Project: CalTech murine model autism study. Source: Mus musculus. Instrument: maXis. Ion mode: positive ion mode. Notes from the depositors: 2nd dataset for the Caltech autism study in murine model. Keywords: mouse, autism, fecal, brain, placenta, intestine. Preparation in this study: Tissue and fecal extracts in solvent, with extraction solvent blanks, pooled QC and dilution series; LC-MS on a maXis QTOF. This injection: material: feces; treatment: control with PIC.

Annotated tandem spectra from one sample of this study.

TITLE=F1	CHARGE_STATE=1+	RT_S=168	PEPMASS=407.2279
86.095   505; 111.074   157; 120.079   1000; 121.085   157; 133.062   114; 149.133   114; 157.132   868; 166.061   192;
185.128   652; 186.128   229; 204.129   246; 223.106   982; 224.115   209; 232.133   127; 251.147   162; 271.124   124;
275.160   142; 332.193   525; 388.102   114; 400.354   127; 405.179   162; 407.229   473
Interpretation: Likely formula C20H30N4O5 ([M+H]+, ion C20H31N4O5+). Likely class: Polypeptides. (p = 0.94).
Fragment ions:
  86.095 C5H12N+
  120.079 C8H10N+
  133.062 C7H7N3+•
  157.132 C8H17N2O+
  166.061 C9H10O3+•
  185.128 C9H17N2O2+
  223.106 C11H15N2O3+
  224.115 C11H16N2O3+•
  275.160 C12H23N2O5+
  407.229 C20H31N4O5+ (precursor)
Chance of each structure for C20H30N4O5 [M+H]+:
  CC(C)CC(NC(=O)C(C)N)C(=O)NC(Cc1ccccc1)C(=O)NCC(=O)O (in silico), p=15%
  CCC(C)C(NC(=O)C(C)N)C(=O)NC(Cc1ccccc1)C(=O)NCC(=O)O (in silico), p=5%
  none of these, p=80%

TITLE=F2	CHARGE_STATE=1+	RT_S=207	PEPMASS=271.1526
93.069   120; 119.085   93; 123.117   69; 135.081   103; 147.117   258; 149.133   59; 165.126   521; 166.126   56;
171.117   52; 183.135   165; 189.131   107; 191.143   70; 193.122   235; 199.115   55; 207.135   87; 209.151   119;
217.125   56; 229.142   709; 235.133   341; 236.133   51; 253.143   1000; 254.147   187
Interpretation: Likely formula C14H22O5 ([M+H]+, ion C14H23O5+). (p = 0.92).
Fragment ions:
  93.069 C7H9+
  119.085 C9H11+
  147.117 C11H15+
  165.126 C11H17O+
  171.117 C13H15+
  191.143 C13H19O+ (loss of CH4O4)
  193.122 C12H17O2+ (loss of C2H6O3)
  229.142 C12H21O4+ (loss of C2H2O)
  235.133 C14H19O3+ (loss of 2 H2O)
  253.143 C14H21O4+ (loss of H2O)

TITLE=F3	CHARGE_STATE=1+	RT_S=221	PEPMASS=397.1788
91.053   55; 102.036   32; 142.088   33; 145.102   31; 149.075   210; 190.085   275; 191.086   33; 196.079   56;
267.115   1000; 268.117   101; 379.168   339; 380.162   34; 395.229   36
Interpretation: Likely formula C19H28N2O5S ([M+H]+, ion C19H29N2O5S+). (p = 0.93).
Fragment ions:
  91.053 C7H7+
  190.085 C11H12NO2+
  196.079 C10H14NOS+
  267.115 C13H19N2O2S+
  379.168 C19H27N2O4S+ (loss of H2O)
Chance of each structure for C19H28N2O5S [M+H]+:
  CC(C)(CO)C(O)C(=O)NCCC(=O)NCCSC(=O)Cc1ccccc1 (in silico), p=21%
  none of these, p=79%

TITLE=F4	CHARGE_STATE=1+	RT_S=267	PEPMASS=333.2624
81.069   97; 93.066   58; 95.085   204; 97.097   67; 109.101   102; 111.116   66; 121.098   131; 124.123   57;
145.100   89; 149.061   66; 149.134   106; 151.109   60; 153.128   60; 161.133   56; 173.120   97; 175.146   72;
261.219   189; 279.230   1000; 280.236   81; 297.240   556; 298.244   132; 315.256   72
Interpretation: Likely formula C18H36O5 ([M+H]+, ion C18H37O5+). (p = 0.95).
Fragment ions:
  81.069 C6H9+
  95.085 C7H11+
  109.101 C8H13+
  111.116 C8H15+
  145.100 C11H13+
  261.219 C18H29O+ (loss of H8O4)
  279.230 C18H31O2+ (loss of 3 H2O)
  297.240 C18H33O3+ (loss of 2 H2O)

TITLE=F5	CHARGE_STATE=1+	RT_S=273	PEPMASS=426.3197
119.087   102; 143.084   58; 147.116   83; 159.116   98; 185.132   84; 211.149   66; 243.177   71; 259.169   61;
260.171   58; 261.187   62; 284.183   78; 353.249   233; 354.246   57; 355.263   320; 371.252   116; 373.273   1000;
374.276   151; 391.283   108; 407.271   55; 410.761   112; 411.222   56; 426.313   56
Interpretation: Likely formula C24H40O5 ([M+NH4]+, ion C24H44NO5+). (p = 0.90).
Fragment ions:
  143.084 C11H11+
  147.116 C11H15+
  159.116 C12H15+
  185.132 C14H17+
  355.263 C24H35O2+ (loss of H9NO3)
  373.273 C24H37O3+ (loss of 2 H2O + NH3)
  391.283 C24H39O4+ (loss of H2O + NH3)
Chance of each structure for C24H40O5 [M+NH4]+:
  Muricholic acid, CC(CCC(=O)O)C1CCC2C3C(O)C(O)C4CC(O)CCC4(C)C3CCC12C, p=26%
  cholic acid, CC(CCC(=O)O)C1CCC2C3C(O)CC4CC(O)CCC4(C)C3CC(O)C12C, p=5%
  1,3,12-Trihydroxycholan-24-oic acid, CC(CCC(=O)O)C1CCC2C3CCC4CC(O)CC(O)C4(C)C3CC(O)C12C, p=4%
  3a,4b,7a-trihydroxy-5b-cholanoic acid, CC(CCC(=O)O)C1CCC2C3C(O)CC4C(O)C(O)CCC4(C)C3CCC12C, p=3%
  none of these, p=62%

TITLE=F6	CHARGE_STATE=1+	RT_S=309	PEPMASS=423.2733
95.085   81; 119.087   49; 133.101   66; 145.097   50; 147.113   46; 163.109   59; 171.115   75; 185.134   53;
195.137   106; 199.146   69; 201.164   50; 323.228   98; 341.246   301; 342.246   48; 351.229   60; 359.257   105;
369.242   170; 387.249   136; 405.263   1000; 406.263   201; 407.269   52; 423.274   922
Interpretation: Likely formula C24H38O6 ([M+H]+, ion C24H39O6+). (p = 0.87).
Fragment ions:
  95.085 C7H11+
  133.101 C10H13+
  171.115 C13H15+
  195.137 C12H19O2+
  199.146 C15H19+
  341.246 C23H33O2+ (loss of CH6O4)
  351.229 C24H31O2+ (loss of H8O4)
  359.257 C23H35O3+ (loss of CH2O2 + H2O)
  369.242 C24H33O3+ (loss of 3 H2O)
  387.249 C24H35O4+ (loss of 2 H2O)
  405.263 C24H37O5+ (loss of H2O)
  423.274 C24H39O6+ (precursor)

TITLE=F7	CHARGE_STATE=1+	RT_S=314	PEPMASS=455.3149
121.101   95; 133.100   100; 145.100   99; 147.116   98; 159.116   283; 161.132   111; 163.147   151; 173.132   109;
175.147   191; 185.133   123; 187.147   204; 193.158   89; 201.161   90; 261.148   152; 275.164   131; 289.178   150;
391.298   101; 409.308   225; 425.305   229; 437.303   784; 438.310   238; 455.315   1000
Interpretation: The ion is C29H43O4+. (p = 1.00).
Fragment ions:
  121.101 C9H13+
  133.100 C10H13+
  145.100 C11H13+
  147.116 C11H15+
  159.116 C12H15+
  161.132 C12H17+
  163.147 C12H19+
  173.132 C13H17+
  175.147 C13H19+
  187.147 C14H19+
  193.158 C13H21O+
  261.148 C16H21O3+
  275.164 C17H23O3+
  289.178 C18H25O3+
  391.298 C28H39O+ (loss of CH2O2 + H2O)
  409.308 C28H41O2+ (loss of CH2O2)
  437.303 C29H41O3+ (loss of H2O)
  438.310 C29H42O3+•
  455.315 C29H43O4+ (precursor)

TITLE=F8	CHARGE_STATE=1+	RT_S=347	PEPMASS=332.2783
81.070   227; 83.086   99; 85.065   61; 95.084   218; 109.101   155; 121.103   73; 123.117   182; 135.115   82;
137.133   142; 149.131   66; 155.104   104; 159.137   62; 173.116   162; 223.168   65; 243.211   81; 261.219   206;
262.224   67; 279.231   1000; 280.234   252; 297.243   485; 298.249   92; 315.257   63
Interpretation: Likely formula C18H34O4 ([M+NH4]+, ion C18H38NO4+). (p = 0.96).
Fragment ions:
  81.070 C6H9+
  83.086 C6H11+
  85.065 C5H9O+
  95.084 C7H11+
  109.101 C8H13+
  123.117 C9H15+
  135.115 C10H15+
  149.131 C11H17+
  159.137 C9H19O2+
  173.116 C9H17O3+
  261.219 C18H29O+ (loss of H9NO3)
  279.231 C18H31O2+ (loss of 2 H2O + NH3)

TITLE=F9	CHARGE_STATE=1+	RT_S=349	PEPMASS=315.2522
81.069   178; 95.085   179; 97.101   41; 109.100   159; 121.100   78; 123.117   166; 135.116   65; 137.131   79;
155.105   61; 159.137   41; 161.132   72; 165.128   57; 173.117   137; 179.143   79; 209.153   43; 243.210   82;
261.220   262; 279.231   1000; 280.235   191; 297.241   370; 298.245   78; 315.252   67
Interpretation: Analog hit: FA 18:2;O | [M+H]+ | delta +18.0106 | +H2O. (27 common, 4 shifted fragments) Ion formula C18H35O4+. Treat the relationship as a lead only.
Fragment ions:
  81.069 C6H9+
  95.085 C7H11+
  97.101 C7H13+
  109.100 C8H13+
  121.100 C9H13+
  123.117 C9H15+
  135.116 C10H15+
  137.131 C10H17+
  161.132 C12H17+
  243.210 C18H27+ (loss of H8O4)
  261.220 C18H29O+ (loss of 3 H2O)
  279.231 C18H31O2+ (loss of 2 H2O)
  297.241 C18H33O3+ (loss of H2O)
  315.252 C18H35O4+ (precursor)

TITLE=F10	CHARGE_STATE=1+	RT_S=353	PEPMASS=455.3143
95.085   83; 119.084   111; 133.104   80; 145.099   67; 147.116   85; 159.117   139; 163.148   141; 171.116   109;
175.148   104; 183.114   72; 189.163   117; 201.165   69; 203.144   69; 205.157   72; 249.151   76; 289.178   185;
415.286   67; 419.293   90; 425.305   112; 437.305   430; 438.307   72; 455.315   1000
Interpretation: The ion is C29H43O4+. (p = 1.00).
Fragment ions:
  95.085 C7H11+
  119.084 C9H11+
  147.116 C11H15+
  163.148 C12H19+
  171.116 C13H15+
  175.148 C13H19+
  189.163 C14H21+
  205.157 C14H21O+
  289.178 C18H25O3+
  419.293 C29H39O2+ (loss of 2 H2O)
  425.305 C28H41O3+ (loss of CH2O)
  437.305 C29H41O3+ (loss of H2O)
  455.315 C29H43O4+ (precursor)

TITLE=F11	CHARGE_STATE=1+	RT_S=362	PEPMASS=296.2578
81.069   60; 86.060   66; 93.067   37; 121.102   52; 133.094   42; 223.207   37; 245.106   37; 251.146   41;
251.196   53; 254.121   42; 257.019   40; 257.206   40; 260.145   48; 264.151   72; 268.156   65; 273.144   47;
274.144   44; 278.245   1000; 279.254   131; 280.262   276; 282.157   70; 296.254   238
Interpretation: The ion is C18H34NO2+. (p = 1.00).
Fragment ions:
  81.069 C6H9+
  86.060 C4H8NO+
  278.245 C18H32NO+ (loss of H2O)
  296.254 C18H34NO2+ (precursor)

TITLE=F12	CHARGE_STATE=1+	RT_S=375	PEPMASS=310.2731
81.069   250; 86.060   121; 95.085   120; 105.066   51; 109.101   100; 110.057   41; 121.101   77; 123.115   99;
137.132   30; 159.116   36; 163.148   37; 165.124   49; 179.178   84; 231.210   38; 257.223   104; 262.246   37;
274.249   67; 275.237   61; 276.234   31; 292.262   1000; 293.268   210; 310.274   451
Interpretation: The ion is C19H36NO2+. (p = 1.00).
Fragment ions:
  81.069 C6H9+
  86.060 C4H8NO+
  95.085 C7H11+
  109.101 C8H13+
  121.101 C9H13+
  179.178 C13H23+
  292.262 C19H34NO+ (loss of H2O)
  310.274 C19H36NO2+ (precursor)

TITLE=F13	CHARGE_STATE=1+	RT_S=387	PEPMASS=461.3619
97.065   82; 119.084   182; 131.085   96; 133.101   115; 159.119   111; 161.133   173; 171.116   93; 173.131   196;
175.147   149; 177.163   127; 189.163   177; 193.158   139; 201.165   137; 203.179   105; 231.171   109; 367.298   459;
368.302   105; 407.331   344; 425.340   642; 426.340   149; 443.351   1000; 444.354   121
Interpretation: The ion is C29H49O4+. (p = 1.00).
Fragment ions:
  97.065 C6H9O+
  119.084 C9H11+
  131.085 C10H11+
  133.101 C10H13+
  171.116 C13H15+
  173.131 C13H17+
  175.147 C13H19+
  177.163 C13H21+
  189.163 C14H21+
  193.158 C13H21O+
  203.179 C15H23+
  367.298 C26H39O+ (loss of C3H10O3)
  425.340 C29H45O2+ (loss of 2 H2O)
  443.351 C29H47O3+ (loss of H2O)

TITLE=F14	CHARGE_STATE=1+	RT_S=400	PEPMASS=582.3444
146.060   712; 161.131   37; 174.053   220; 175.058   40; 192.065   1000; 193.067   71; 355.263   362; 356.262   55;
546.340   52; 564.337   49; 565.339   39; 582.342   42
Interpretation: Likely formula C34H47NO7 ([M+H]+, ion C34H48NO7+). (p = 0.93).
Fragment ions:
  146.060 C9H8NO+
  192.065 C10H10NO3+
  355.263 C24H35O2+
  582.342 C34H48NO7+ (precursor)
Chance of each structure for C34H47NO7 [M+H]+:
  CC(CCC(=O)O)C1CCC2C3C(O)CC4CC(OC(=O)CC5C(=O)Nc6ccccc65)CCC4(C)C3CC(O)C12C (in silico), p=17%
  none of these, p=83%

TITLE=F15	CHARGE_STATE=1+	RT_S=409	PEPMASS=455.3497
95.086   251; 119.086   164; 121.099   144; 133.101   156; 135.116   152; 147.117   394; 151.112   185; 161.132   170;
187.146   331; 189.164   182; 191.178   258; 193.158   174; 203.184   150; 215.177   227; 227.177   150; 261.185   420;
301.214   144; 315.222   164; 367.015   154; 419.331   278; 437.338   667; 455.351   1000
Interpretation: The ion is C30H47O3+. (p = 1.00).
Fragment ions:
  119.086 C9H11+
  133.101 C10H13+
  135.116 C10H15+
  147.117 C11H15+
  161.132 C12H17+
  191.178 C14H23+
  193.158 C13H21O+
  261.185 C17H25O2+
  301.214 C20H29O2+
  419.331 C30H43O+ (loss of 2 H2O)
  437.338 C30H45O2+ (loss of H2O)
  455.351 C30H47O3+ (precursor)

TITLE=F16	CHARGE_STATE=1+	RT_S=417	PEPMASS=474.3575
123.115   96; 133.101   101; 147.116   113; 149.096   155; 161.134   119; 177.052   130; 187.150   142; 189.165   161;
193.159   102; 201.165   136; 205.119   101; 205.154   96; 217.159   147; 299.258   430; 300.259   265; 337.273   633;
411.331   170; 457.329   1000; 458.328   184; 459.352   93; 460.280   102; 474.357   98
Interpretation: The ion is C29H48NO4+. (p = 0.94).
Fragment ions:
  123.115 C9H15+
  133.101 C10H13+
  147.116 C11H15+
  149.096 C10H13O+
  299.258 C21H33N+•
  337.273 C21H37O3+
  457.329 C29H45O4+ (loss of NH3)
  474.357 C29H48NO4+ (precursor)

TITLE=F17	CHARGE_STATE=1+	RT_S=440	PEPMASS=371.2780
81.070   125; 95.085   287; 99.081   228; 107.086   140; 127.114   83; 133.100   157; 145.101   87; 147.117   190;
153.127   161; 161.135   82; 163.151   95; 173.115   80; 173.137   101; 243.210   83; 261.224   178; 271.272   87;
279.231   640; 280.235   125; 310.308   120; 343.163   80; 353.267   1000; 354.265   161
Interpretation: The ion is C21H39O5+. (p = 0.97).
Fragment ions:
  81.070 C6H9+
  95.085 C7H11+
  133.100 C10H13+
  145.101 C11H13+
  147.117 C11H15+
  153.127 C10H17O+
  243.210 C18H27+
  279.231 C18H31O2+ (loss of C3H8O3)
  353.267 C21H37O4+ (loss of H2O)

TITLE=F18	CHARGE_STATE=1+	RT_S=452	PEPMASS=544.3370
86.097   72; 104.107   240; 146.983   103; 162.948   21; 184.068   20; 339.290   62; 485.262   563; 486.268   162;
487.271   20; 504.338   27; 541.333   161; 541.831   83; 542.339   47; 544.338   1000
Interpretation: Likely formula C26H52NO7P ([M+Na]+, ion C26H52NNaO7P+). (p = 0.96).
Fragment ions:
  86.097 C5H12N+
  104.107 C5H14NO+
  146.983 C4H4O4P+
  339.290 C24H37N+•
  485.262 C23H43NaO7P+ (loss of C3H9N)
  544.338 C26H52NNaO7P+ (precursor)

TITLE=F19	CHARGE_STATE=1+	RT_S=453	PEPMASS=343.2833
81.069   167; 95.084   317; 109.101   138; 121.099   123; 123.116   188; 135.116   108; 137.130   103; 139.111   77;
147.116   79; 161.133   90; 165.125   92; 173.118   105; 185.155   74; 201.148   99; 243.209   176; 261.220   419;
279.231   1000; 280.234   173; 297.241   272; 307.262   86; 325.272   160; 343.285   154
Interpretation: The ion is C20H39O4+. (p = 1.00).
Fragment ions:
  81.069 C6H9+
  95.084 C7H11+
  109.101 C8H13+
  123.116 C9H15+
  135.116 C10H15+
  139.111 C9H15O+
  147.116 C11H15+
  161.133 C12H17+
  201.148 C11H21O3+
  243.209 C18H27+
  261.220 C18H29O+ (loss of C2H10O3)
  279.231 C18H31O2+ (loss of C2H8O2)
  297.241 C18H33O3+ (loss of C2H6O)
  307.262 C20H35O2+ (loss of 2 H2O)
  325.272 C20H37O3+ (loss of H2O)
  343.285 C20H39O4+ (precursor)

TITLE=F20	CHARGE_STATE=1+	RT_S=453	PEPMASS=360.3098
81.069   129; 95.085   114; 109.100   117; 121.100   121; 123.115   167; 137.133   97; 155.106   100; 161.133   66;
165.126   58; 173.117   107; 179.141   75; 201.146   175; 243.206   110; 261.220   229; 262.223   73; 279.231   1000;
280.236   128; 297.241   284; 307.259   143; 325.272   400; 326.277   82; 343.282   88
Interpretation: Likely formula C20H38O4 ([M+NH4]+, ion C20H42NO4+). (p = 0.92).
Fragment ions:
  81.069 C6H9+
  95.085 C7H11+
  109.100 C8H13+
  121.100 C9H13+
  123.115 C9H15+
  137.133 C10H17+
  155.106 C9H15O2+
  165.126 C11H17O+
  173.117 C9H17O3+
  261.220 C18H29O+ (loss of C2H13NO3)
  279.231 C18H31O2+ (loss of C2H11NO2)
  297.241 C18H33O3+ (loss of C2H9NO)
  325.272 C20H37O3+ (loss of H2O + NH3)
  343.282 C20H39O4+ (loss of NH3)

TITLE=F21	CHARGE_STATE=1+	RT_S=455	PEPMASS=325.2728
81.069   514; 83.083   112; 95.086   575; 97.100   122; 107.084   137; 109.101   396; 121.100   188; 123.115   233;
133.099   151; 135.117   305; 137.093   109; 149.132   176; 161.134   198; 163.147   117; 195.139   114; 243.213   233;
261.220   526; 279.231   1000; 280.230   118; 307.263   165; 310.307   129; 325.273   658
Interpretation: The ion is C20H37O3+. (p = 1.00) Co-elutes with F19, which gives this ion as a fragment: possibly formed in the source.
Fragment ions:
  81.069 C6H9+
  95.086 C7H11+
  97.100 C7H13+
  107.084 C8H11+
  109.101 C8H13+
  121.100 C9H13+
  135.117 C10H15+
  149.132 C11H17+
  163.147 C12H19+
  261.220 C18H29O+ (loss of C2H8O2)
  279.231 C18H31O2+ (loss of C2H6O)
  307.263 C20H35O2+ (loss of H2O)
  325.273 C20H37O3+ (precursor)

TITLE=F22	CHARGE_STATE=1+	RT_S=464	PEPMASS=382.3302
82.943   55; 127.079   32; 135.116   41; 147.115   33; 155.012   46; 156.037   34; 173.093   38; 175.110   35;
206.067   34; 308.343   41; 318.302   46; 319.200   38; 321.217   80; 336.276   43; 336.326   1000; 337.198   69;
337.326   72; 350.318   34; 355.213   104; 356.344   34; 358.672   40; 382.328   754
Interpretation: The ion is C23H44NO3+. (p = 0.97).
Fragment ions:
  135.116 C10H15+
  336.326 C22H42NO+ (loss of CH2O2)
  382.328 C23H44NO3+ (precursor)

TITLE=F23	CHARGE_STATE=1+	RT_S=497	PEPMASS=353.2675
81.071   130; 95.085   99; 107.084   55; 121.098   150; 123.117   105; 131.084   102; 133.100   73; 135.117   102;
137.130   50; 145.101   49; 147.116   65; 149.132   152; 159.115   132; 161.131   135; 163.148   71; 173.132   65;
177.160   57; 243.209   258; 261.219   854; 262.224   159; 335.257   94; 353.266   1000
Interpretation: The ion is C21H37O4+. (p = 1.00).
Fragment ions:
  95.085 C7H11+
  107.084 C8H11+
  123.117 C9H15+
  131.084 C10H11+
  133.100 C10H13+
  135.117 C10H15+
  145.101 C11H13+
  147.116 C11H15+
  149.132 C11H17+
  173.132 C13H17+
  243.209 C18H27+
  261.219 C18H29O+ (loss of C3H8O3)
  335.257 C21H35O3+ (loss of H2O)
  353.266 C21H37O4+ (precursor)

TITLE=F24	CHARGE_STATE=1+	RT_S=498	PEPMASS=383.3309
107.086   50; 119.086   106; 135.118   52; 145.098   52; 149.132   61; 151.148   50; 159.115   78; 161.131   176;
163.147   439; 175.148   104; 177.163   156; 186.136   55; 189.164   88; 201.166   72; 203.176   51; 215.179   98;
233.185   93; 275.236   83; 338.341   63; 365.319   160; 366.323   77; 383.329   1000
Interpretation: The ion is C27H43O+. (p = 1.00).
Fragment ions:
  107.086 C8H11+
  119.086 C9H11+
  149.132 C11H17+
  151.148 C11H19+
  159.115 C12H15+
  163.147 C12H19+
  175.148 C13H19+
  177.163 C13H21+
  189.164 C14H21+
  215.179 C16H23+
  275.236 C19H31O+
  365.319 C27H41+ (loss of H2O)
  383.329 C27H43O+ (precursor)

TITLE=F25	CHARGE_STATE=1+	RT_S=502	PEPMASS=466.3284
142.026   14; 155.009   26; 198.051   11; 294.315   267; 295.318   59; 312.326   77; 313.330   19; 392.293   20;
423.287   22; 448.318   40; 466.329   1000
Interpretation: The ion is C23H49NO6P+. Likely class: Glycerophospholipids. (p = 1.00).
Fragment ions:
  142.026 C2H9NO4P+
  155.009 C3H8O5P+
  198.051 C5H13NO5P+
  294.315 C20H40N+
  448.318 C23H47NO5P+ (loss of H2O)
  466.329 C23H49NO6P+ (precursor)
